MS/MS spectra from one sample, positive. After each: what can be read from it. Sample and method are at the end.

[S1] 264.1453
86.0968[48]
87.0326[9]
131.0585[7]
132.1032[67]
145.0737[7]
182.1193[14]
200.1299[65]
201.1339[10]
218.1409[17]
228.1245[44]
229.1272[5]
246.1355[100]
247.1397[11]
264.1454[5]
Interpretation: Level 3: related to the [M+H]+ ion of a known compound, CC(C)CC(NC(C=O)C(O)C(O)C(O)CO)C(=O)O, with -CH2O (-30.0106 Da). (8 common, 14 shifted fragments) Ion C11H22NO6+, neutral C11H21NO6. Treat the relationship as a lead only. Retention 31 s.
Annotated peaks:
m/z 264.1454 precursor
m/z 246.1355 C11H20NO5+ (H2O lost)
m/z 228.1245 C11H18NO4+ (2 H2O lost)
m/z 218.1409 C10H20NO4+ (CH2O2 lost)
m/z 200.1299 C10H18NO3+ (CH2O2 + H2O lost)
m/z 182.1193 C10H16NO2+ (CH6O4 lost)
m/z 132.1032 C6H14NO2+ (C5H8O4 lost)
m/z 86.0968 C5H12N+ (C6H10O6 lost)

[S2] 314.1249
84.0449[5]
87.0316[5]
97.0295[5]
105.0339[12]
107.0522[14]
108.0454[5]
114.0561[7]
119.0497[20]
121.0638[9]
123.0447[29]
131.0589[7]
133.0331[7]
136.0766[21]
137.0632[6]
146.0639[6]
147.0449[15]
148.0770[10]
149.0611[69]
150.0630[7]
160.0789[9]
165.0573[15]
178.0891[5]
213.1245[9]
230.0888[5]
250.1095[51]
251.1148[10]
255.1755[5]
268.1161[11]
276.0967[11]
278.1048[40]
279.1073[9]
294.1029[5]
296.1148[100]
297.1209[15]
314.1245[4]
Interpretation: C14H20NO7+; most likely C14H19NO7 as [M+H]+. No structure assigned. Likely class: Carboxylic acids and derivatives. (p = 0.98). Retention 38 s.
Annotated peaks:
m/z 314.1245 precursor
m/z 296.1148 C14H18NO6+ (H2O lost)
m/z 278.1048 C14H16NO5+ (2 H2O lost)
m/z 250.1095 C13H16NO4+ (CH2O2 + H2O lost)
m/z 165.0573 C12H7N+•
m/z 149.0611 C9H9O2+ (C5H11NO5 lost)
m/z 148.0770 C9H10NO+ (C5H10O6 lost)
m/z 147.0449 C9H7O2+ (C5H13NO5 lost)
m/z 136.0766 C8H10NO+ (C6H10O6 lost)
m/z 123.0447 C7H7O2+ (C7H13NO5 lost)
m/z 119.0497 C8H7O+ (C6H13NO6 lost)
m/z 114.0561 C5H8NO2+
m/z 108.0454 C6H6NO+
m/z 105.0339 C7H5O+
m/z 97.0295 C5H5O2+
m/z 84.0449 C4H6NO+
Chance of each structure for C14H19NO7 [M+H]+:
0.13 O=C(O)C(Cc1ccc(O)cc1)NCC1(O)OCC(O)C1O (in silico)
0.03 O=C(O)C(Cc1ccc(O)cc1)NCC(=O)C(O)C(O)CO (in silico)
0.84 none of these

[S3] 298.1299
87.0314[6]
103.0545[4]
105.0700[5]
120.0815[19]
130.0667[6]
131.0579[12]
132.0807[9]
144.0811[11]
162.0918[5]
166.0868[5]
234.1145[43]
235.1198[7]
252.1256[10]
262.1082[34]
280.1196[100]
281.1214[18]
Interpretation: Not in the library, but it fragments like a known compound (O=CC(NC(Cc1ccccc1)C(=O)O)C(O)C(O)C(O)CO) offset by -30.0106 = -CH2O. 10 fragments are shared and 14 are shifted. Formula C14H19NO6, [M+H]+. The link is tentative. Retention 120 s.
Annotated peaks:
m/z 280.1196 C14H18NO5+ (H2O lost)
m/z 262.1082 C14H16NO4+ (2 H2O lost)
m/z 252.1256 C13H18NO4+ (CH2O2 lost)
m/z 234.1145 C13H16NO3+ (CH2O2 + H2O lost)
m/z 166.0868 C9H12NO2+ (C5H8O4 lost)
m/z 162.0918 C10H12NO+ (C4H8O5 lost)
m/z 144.0811 C10H10N+ (C4H10O6 lost)
m/z 132.0807 C9H10N+ (C5H10O6 lost)
m/z 130.0667 C9H8N+ (C5H12O6 lost)
m/z 120.0815 C8H10N+ (C6H10O6 lost)
m/z 105.0700 C8H9+ (C6H11NO6 lost)
m/z 103.0545 C8H7+ (C6H13NO6 lost)

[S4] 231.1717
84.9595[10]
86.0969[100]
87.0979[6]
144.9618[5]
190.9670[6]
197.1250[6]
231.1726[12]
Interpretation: C11H23N2O3+; most likely C11H22N2O3 as [M+H]+. No structure assigned. Likely class: Carboxylic acids and derivatives. (p = 0.95). Retention 140 s.
Annotated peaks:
m/z 231.1726 precursor
m/z 86.0969 C5H12N+ (C6H11NO3 lost)

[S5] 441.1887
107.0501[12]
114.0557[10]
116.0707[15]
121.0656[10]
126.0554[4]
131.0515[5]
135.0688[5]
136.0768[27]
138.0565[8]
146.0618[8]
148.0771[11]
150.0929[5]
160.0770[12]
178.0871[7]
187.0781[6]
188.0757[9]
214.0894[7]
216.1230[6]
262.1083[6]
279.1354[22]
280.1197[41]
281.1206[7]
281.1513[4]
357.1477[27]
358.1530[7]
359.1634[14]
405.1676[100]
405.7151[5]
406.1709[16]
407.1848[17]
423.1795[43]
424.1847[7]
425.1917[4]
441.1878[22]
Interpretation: C20H29N2O9+; most likely C20H28N2O9 as [M+H]+. No structure assigned. Likely class: Carboxylic acids and derivatives. (p = 0.92). Retention 150 s.
Annotated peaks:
m/z 441.1878 precursor
m/z 423.1795 C20H27N2O8+ (H2O lost)
m/z 405.1676 C20H25N2O7+ (2 H2O lost)
m/z 359.1634 C19H23N2O5+ (CH6O4 lost)
m/z 357.1477 C19H21N2O5+ (CH8O4 lost)
m/z 281.1513 C14H21N2O4+ (C6H8O5 lost)
m/z 280.1197 C14H18NO5+ (C6H11NO4 lost)
m/z 279.1354 C14H19N2O4+ (C6H10O5 lost)
m/z 262.1083 C14H16NO4+ (C6H13NO5 lost)
m/z 216.1230 C10H18NO4+
m/z 178.0871 C10H12NO2+
m/z 160.0770 C10H10NO+
m/z 150.0929 C9H12NO+
m/z 148.0771 C9H10NO+
m/z 146.0618 C9H8NO+
m/z 138.0565 C7H8NO2+
m/z 136.0768 C8H10NO+
m/z 126.0554 C6H8NO2+
m/z 121.0656 C8H9O+
m/z 116.0707 C5H10NO2+
m/z 114.0557 C5H8NO2+
m/z 107.0501 C7H7O+
Chance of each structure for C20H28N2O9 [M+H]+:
0.07 O=C(CNC(Cc1ccc(O)cc1)C(=O)N1CCCC1C(=O)O)C(O)C(O)C(O)CO (in silico)
0.06 O=C(O)C1CCCN1C(=O)C(Cc1ccc(O)cc1)NCC1(O)OC(CO)C(O)C1O (in silico)
0.87 none of these

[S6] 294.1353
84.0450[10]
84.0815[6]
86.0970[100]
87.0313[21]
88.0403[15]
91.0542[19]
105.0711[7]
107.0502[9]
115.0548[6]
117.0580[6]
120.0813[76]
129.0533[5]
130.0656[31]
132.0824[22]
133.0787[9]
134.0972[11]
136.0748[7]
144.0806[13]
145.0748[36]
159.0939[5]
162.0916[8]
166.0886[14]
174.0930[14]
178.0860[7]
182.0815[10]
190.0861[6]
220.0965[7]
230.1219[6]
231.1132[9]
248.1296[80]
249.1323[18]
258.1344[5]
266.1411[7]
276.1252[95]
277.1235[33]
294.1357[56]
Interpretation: The ion is C15H20NO5+. (p = 0.99). Retention 155 s.
Annotated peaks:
m/z 294.1357 precursor
m/z 276.1252 C15H18NO4+ (H2O lost)
m/z 266.1411 C14H20NO4+ (CO lost)
m/z 248.1296 C14H18NO3+ (CH2O2 lost)
m/z 182.0815 C9H12NO3+ (C6H8O2 lost)
m/z 174.0930 C11H12NO+ (C4H8O4 lost)
m/z 162.0916 C10H12NO+ (C5H8O4 lost)
m/z 134.0972 C9H12N+ (C6H8O5 lost)
m/z 132.0824 C9H10N+ (C6H10O5 lost)
m/z 130.0656 C9H8N+ (C6H12O5 lost)
m/z 120.0813 C8H10N+ (C7H10O5 lost)
m/z 115.0548 C9H7+ (C6H13NO5 lost)
m/z 107.0502 C7H7O+ (C8H13NO4 lost)
m/z 105.0711 C8H9+ (C7H11NO5 lost)
m/z 91.0542 C7H7+
m/z 88.0403 C3H6NO2+
m/z 86.0970 C5H12N+
m/z 84.0815 C5H10N+
m/z 84.0450 C4H6NO+

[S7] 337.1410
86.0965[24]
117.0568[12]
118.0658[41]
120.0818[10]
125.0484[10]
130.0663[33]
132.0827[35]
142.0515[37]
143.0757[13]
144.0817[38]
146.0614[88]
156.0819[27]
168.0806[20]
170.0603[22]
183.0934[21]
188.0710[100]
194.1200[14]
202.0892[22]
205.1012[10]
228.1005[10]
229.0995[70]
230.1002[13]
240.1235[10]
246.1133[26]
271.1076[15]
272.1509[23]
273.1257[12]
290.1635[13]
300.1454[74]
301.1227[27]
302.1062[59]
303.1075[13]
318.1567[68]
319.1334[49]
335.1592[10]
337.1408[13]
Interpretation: C16H21N2O6+; most likely C16H20N2O6 as [M+H]+. No structure assigned. (p = 0.98). Retention 157 s.
Annotated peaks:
m/z 337.1408 precursor
m/z 273.1257 C15H17N2O3+ (CH2O2 + H2O lost)
m/z 271.1076 C12H17NO6+•
m/z 246.1133 C14H16NO3+ (C2H5NO3 lost)
m/z 240.1235 C12H18NO4+ (C4H3NO2 lost)
m/z 229.0995 C13H13N2O2+ (C3H8O4 lost)
m/z 194.1200 C11H16NO2+ (C5H5NO4 lost)
m/z 188.0710 C11H10NO2+ (C5H11NO4 lost)
m/z 183.0934 C12H11N2+ (C4H10O6 lost)
m/z 170.0603 C11H8NO+ (C5H13NO5 lost)
m/z 156.0819 C11H10N+ (C5H11NO6 lost)
m/z 146.0614 C9H8NO+ (C7H13NO5 lost)
m/z 144.0817 C10H10N+ (C6H11NO6 lost)
m/z 142.0515 C6H8NO3+ (C10H13NO3 lost)
m/z 130.0663 C9H8N+
m/z 125.0484 C6H7NO2+•
m/z 120.0818 C8H10N+
m/z 118.0658 C8H8N+
m/z 86.0965 C5H12N+
Chance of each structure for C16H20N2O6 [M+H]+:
0.13 NC(Cc1cn(C2OCC(O)C(O)C2O)c2ccccc12)C(=O)O
0.07 NC(Cc1cn(C2OC(CO)C(O)C2O)c2ccccc12)C(=O)O (in silico)
0.03 O=C(O)C1Cc2c([nH]c3ccccc23)C(C(O)C(O)C(O)CO)N1
0.77 none of these

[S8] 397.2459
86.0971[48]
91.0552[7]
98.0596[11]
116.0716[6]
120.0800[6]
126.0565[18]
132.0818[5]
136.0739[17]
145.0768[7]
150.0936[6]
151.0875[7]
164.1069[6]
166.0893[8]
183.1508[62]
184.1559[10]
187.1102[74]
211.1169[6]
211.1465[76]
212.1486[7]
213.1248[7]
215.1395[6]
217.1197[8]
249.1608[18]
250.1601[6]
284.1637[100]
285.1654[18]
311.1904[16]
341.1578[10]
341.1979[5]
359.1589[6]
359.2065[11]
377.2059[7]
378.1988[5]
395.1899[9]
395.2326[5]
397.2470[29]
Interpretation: C19H33N4O5+; most likely C19H32N4O5 as [M+H]+. No structure assigned. Likely class: Polypeptides. (p = 0.96). Retention 158 s.
Annotated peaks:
m/z 397.2470 precursor
m/z 311.1904 C18H23N4O+ (CH10O4 lost)
m/z 250.1601 C18H20N+ (CH13N3O5 lost)
m/z 249.1608 C14H21N2O2+ (C5H12N2O3 lost)
m/z 217.1197 C9H17N2O4+ (C10H16N2O lost)
m/z 215.1395 C10H19N2O3+ (C9H14N2O2 lost)
m/z 213.1248 C10H17N2O3+ (C9H16N2O2 lost)
m/z 211.1465 C11H19N2O2+ (C8H14N2O3 lost)
m/z 183.1508 C10H19N2O+
m/z 151.0875 C8H11N2O+
m/z 145.0768 C9H9N2+
m/z 132.0818 C9H10N+
m/z 126.0565 C6H8NO2+
m/z 116.0716 C5H10NO2+
m/z 91.0552 C7H7+
m/z 86.0971 C5H12N+
Chance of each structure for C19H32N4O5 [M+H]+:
0.09 CCC(C)C(N)C(=O)N1CCCC1C(=O)N1CCCC1C(=O)NC(C)C(=O)O (in silico)
0.08 CC(C)CC(N)C(=O)N1CCCC1C(=O)N1CCCC1C(=O)NC(C)C(=O)O (in silico)
0.83 none of these

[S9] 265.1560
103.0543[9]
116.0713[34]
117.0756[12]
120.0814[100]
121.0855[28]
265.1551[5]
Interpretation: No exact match. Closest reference: Phenylalanylisoleucine, CCC(C)C(NC(=O)C(N)Cc1ccccc1)C(=O)O ([M+H]+ 279.1703), shifted by -14.0157 (-CH2). 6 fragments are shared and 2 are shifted. Formula C14H20N2O3, [M+H]+. Reads as one CH2 fewer (demethylated form or lower homolog). The formula is firmer than the structure. Retention 160 s.
Annotated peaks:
m/z 265.1551 precursor
m/z 120.0814 C8H10N+ (C6H11NO3 lost)
m/z 116.0713 C5H10NO2+ (C9H11NO lost)
m/z 103.0543 C8H7+ (C6H14N2O3 lost)

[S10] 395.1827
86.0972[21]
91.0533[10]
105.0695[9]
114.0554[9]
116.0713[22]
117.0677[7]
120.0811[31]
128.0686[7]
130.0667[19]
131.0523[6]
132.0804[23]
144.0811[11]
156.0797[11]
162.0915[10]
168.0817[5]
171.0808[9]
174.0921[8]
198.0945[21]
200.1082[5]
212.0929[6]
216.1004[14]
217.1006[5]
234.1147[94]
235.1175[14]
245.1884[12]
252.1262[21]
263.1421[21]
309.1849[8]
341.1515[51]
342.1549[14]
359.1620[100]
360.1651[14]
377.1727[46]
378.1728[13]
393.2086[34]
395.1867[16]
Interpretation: C19H27N2O7+; most likely C19H26N2O7 as [M+H]+. No structure assigned. Likely class: Carboxylic acids and derivatives. (p = 0.91). Retention 165 s.
Annotated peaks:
m/z 395.1867 precursor
m/z 377.1727 C19H25N2O6+ (H2O lost)
m/z 359.1620 C19H23N2O5+ (2 H2O lost)
m/z 341.1515 C19H21N2O4+ (3 H2O lost)
m/z 263.1421 C14H19N2O3+ (C5H8O4 lost)
m/z 252.1262 C13H18NO4+ (C6H9NO3 lost)
m/z 234.1147 C13H16NO3+ (C6H11NO4 lost)
m/z 212.0929 C10H14NO4+ (C9H13NO3 lost)
m/z 200.1082 C13H14NO+ (C6H13NO6 lost)
m/z 174.0921 C11H12NO+
m/z 171.0808 C12H11O+
m/z 168.0817 C12H10N+
m/z 162.0915 C10H12NO+
m/z 144.0811 C10H10N+
m/z 130.0667 C9H8N+
m/z 120.0811 C8H10N+
m/z 116.0713 C5H10NO2+
m/z 114.0554 C5H8NO2+
m/z 105.0695 C8H9+
m/z 86.0972 C5H12N+

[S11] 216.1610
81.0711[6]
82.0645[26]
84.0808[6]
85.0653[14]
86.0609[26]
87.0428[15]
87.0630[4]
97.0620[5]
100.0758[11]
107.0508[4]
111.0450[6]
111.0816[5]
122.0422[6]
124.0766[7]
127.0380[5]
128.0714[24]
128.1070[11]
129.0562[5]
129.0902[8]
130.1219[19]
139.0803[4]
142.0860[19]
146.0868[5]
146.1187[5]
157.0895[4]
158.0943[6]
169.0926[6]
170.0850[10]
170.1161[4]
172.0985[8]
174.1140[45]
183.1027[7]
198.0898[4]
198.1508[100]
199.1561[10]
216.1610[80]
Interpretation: C11H22NO3+; most likely C11H21NO3 as [M+H]+. No structure assigned. (p = 0.92). Retention 166 s.
Annotated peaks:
m/z 216.1610 precursor
m/z 198.1508 C11H20NO2+ (H2O lost)
m/z 174.1140 C8H16NO3+ (C3H6 lost)
m/z 172.0985 C8H14NO3+ (C3H8 lost)
m/z 146.1187 C7H16NO2+ (C4H6O lost)
m/z 129.0562 C6H9O3+ (C5H13N lost)
m/z 128.1070 C7H14NO+ (C4H8O2 lost)
m/z 128.0714 C6H10NO2+ (C5H12O lost)
m/z 111.0816 C7H11O+ (C4H11NO2 lost)
m/z 111.0450 C6H7O2+ (C5H15NO lost)
m/z 107.0508 C7H7O+ (C4H15NO2 lost)
m/z 100.0758 C5H10NO+ (C6H12O2 lost)
m/z 86.0609 C4H8NO+ (C7H14O2 lost)
m/z 85.0653 C5H9O+ (C6H13NO2 lost)
m/z 84.0808 C5H10N+ (C6H12O3 lost)
m/z 81.0711 C6H9+ (C5H13NO3 lost)

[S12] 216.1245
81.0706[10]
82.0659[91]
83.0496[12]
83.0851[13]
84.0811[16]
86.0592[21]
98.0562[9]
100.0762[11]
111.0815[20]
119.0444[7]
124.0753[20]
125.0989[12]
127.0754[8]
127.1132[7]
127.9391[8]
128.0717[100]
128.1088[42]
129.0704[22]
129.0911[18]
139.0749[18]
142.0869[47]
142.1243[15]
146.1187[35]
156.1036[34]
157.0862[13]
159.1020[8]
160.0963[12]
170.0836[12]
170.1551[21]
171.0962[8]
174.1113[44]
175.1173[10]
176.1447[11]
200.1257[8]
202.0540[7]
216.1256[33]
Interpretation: The ion is C10H18NO4+. (p = 0.99). Retention 169 s.
Annotated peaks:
m/z 216.1256 precursor
m/z 159.1020 C8H15O3+ (C2H3NO lost)
m/z 157.0862 C8H13O3+ (C2H5NO lost)
m/z 156.1036 C8H14NO2+ (C2H4O2 lost)
m/z 146.1187 C7H16NO2+ (C3H2O2 lost)
m/z 142.1243 C8H16NO+ (C2H2O3 lost)
m/z 142.0869 C7H12NO2+ (C3H6O2 lost)
m/z 129.0911 C7H13O2+ (C3H5NO2 lost)
m/z 128.1088 C7H14NO+ (C3H4O3 lost)
m/z 128.0717 C6H10NO2+ (C4H8O2 lost)
m/z 127.1132 C8H15O+ (C2H3NO3 lost)
m/z 127.0754 C7H11O2+ (C3H7NO2 lost)
m/z 111.0815 C7H11O+ (C3H7NO3 lost)
m/z 100.0762 C5H10NO+ (C5H8O3 lost)
m/z 84.0811 C5H10N+ (C5H8O4 lost)
m/z 83.0851 C6H11+ (C4H7NO4 lost)
m/z 83.0496 C5H7O+ (C5H11NO3 lost)
m/z 82.0659 C5H8N+ (C5H10O4 lost)
m/z 81.0706 C6H9+ (C4H9NO4 lost)

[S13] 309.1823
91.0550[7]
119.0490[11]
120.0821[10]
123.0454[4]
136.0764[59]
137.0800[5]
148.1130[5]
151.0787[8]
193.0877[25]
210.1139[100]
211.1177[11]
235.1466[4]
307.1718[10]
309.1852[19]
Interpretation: C16H25N2O4+; most likely C16H24N2O4 as [M+H]+. No structure assigned. Likely class: Carboxylic acids and derivatives. (p = 0.93). Retention 169 s.
Annotated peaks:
m/z 309.1852 precursor
m/z 235.1466 C13H19N2O2+ (C3H6O2 lost)
m/z 210.1139 C11H16NO3+ (C5H9NO lost)
m/z 193.0877 C11H13O3+ (C5H12N2O lost)
m/z 148.1130 C10H14N+ (C6H11NO4 lost)
m/z 136.0764 C8H10NO+ (C8H15NO3 lost)
m/z 123.0454 C7H7O2+ (C9H18N2O2 lost)
m/z 120.0821 C8H10N+ (C8H15NO4 lost)
m/z 119.0490 C8H7O+ (C8H18N2O3 lost)
m/z 91.0550 C7H7+
Chance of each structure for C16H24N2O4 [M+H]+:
0.20 CCOC(=O)C(Cc1ccc(O)cc1)NC(=O)C(N)C(C)C (in silico)
0.80 none of these

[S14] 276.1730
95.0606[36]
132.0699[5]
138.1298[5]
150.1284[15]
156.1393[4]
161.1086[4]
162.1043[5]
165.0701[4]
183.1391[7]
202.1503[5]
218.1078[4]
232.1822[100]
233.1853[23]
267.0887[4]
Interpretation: The ion is C15H22N3O2+. (p = 0.95). Retention 181 s.
Annotated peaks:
m/z 232.1822 C14H22N3+ (CO2 lost)
m/z 183.1391 C11H19O2+ (C4H3N3 lost)
m/z 165.0701 C13H9+ (C2H13N3O2 lost)
m/z 162.1043 C9H12N3+ (C6H10O2 lost)
m/z 161.1086 C10H13N2+ (C5H9NO2 lost)
m/z 156.1393 C9H18NO+ (C6H4N2O lost)
m/z 150.1284 C10H16N+ (C5H6N2O2 lost)
m/z 95.0606 C5H7N2+ (C10H15NO2 lost)
Chance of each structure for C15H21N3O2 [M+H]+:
0.12 CCCCCc1cccn1C(Cc1cnc[nH]1)C(=O)O (in silico)
0.88 none of these

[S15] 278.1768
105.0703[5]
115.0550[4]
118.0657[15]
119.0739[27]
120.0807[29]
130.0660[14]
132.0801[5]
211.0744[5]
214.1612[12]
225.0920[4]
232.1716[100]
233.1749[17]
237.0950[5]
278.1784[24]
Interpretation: C16H24NO3+; most likely C16H23NO3 as [M+H]+. No structure assigned. Likely class: Carboxylic acids and derivatives. (p = 0.95). Retention 187 s.
Annotated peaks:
m/z 278.1784 precursor
m/z 232.1716 C15H22NO+ (CH2O2 lost)
m/z 214.1612 C15H20N+ (CH2O2 + H2O lost)
m/z 130.0660 C9H8N+ (C7H16O3 lost)
m/z 120.0807 C8H10N+ (C8H14O3 lost)
m/z 119.0739 C8H9N+•
m/z 118.0657 C8H8N+ (C8H16O3 lost)
m/z 115.0550 C9H7+ (C7H17NO3 lost)
m/z 105.0703 C8H9+ (C8H15NO3 lost)
Chance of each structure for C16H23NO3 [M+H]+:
0.18 CCCCCC(=O)CNC(Cc1ccccc1)C(=O)O (in silico)
0.82 none of these

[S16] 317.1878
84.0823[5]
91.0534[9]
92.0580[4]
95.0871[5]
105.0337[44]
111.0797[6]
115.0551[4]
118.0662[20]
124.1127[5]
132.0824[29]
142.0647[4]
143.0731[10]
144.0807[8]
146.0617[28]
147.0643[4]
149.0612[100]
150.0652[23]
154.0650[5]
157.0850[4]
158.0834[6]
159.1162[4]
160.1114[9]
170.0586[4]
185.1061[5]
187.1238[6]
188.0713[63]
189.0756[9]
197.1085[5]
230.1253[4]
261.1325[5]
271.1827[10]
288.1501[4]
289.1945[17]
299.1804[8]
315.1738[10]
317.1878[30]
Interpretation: C18H25N2O3+; most likely C18H24N2O3 as [M+H]+. No structure assigned. (p = 0.92). Retention 190 s.
Annotated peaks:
m/z 317.1878 precursor
m/z 289.1945 C17H25N2O2+ (CO lost)
m/z 271.1827 C17H23N2O+ (CH2O2 lost)
m/z 197.1085 C13H13N2+ (C5H12O3 lost)
m/z 188.0713 C11H10NO2+ (C7H15NO lost)
m/z 187.1238 C12H15N2+ (C6H10O3 lost)
m/z 154.0650 C11H8N+ (C7H17NO3 lost)
m/z 149.0612 C9H9O2+ (C9H16N2O lost)
m/z 146.0617 C9H8NO+ (C9H17NO2 lost)
m/z 144.0807 C10H10N+ (C8H15NO3 lost)
m/z 132.0824 C9H10N+ (C9H15NO3 lost)
m/z 124.1127 C8H14N+ (C10H11NO3 lost)
m/z 118.0662 C8H8N+ (C10H17NO3 lost)
m/z 115.0551 C9H7+
m/z 105.0337 C7H5O+
m/z 95.0871 C7H11+

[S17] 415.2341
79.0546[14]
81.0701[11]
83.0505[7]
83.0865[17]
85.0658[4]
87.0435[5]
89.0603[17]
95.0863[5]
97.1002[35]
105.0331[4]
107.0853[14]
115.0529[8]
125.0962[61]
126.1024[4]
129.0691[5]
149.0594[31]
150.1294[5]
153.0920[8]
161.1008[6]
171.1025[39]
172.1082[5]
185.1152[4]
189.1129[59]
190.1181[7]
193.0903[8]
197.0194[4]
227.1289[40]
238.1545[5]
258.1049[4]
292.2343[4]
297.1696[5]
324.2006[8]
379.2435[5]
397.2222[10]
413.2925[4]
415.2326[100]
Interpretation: The ion is C21H35O8+. (p = 0.96). Retention 216 s.
Annotated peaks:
m/z 415.2326 precursor
m/z 397.2222 C21H33O7+ (H2O lost)
m/z 297.1696 C16H25O5+ (C5H10O3 lost)
m/z 227.1289 C12H19O4+ (C9H16O4 lost)
m/z 189.1129 C9H17O4+
m/z 171.1025 C9H15O3+
m/z 153.0920 C9H13O2+
m/z 125.0962 C8H13O+
m/z 107.0853 C8H11+
m/z 95.0863 C7H11+
m/z 89.0603 C4H9O2+
m/z 85.0658 C5H9O+
m/z 83.0865 C6H11+
m/z 83.0505 C5H7O+
m/z 81.0701 C6H9+
m/z 79.0546 C6H7+

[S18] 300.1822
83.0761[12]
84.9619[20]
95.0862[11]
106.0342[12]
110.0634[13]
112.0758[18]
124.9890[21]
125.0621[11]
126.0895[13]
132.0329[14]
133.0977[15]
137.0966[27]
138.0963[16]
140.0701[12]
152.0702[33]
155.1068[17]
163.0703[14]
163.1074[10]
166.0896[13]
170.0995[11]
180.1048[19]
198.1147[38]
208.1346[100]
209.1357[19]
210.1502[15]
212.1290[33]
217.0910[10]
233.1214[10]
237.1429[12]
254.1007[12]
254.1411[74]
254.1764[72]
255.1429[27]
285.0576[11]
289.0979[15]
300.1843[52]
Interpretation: The ion is C15H26NO5+. (p = 0.97). Retention 228 s.
Annotated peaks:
m/z 300.1843 precursor
m/z 254.1764 C14H24NO3+ (CH2O2 lost)
m/z 254.1411 C13H20NO4+ (C2H6O lost)
m/z 212.1290 C11H18NO3+ (C4H8O2 lost)
m/z 210.1502 C12H20NO2+ (C3H6O3 lost)
m/z 208.1346 C12H18NO2+ (C3H8O3 lost)
m/z 198.1147 C10H16NO3+ (C5H10O2 lost)
m/z 155.1068 C9H15O2+ (C6H11NO3 lost)
m/z 137.0966 C9H13O+ (C6H13NO4 lost)
m/z 112.0758 C6H10NO+ (C9H16O4 lost)
m/z 95.0862 C7H11+

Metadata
Organism or sample type: Homo sapiens
Acquired on: maXis
Preparation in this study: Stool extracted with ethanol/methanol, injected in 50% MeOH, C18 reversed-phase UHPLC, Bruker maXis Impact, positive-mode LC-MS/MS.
Extract: ethanol extraction
Clinical group: rotavirus vaccine non-responder
Material: stool
Recent antibiotic use: <6 months
Project: CMI - UVA Fecal Metabolomics 10.11.2018
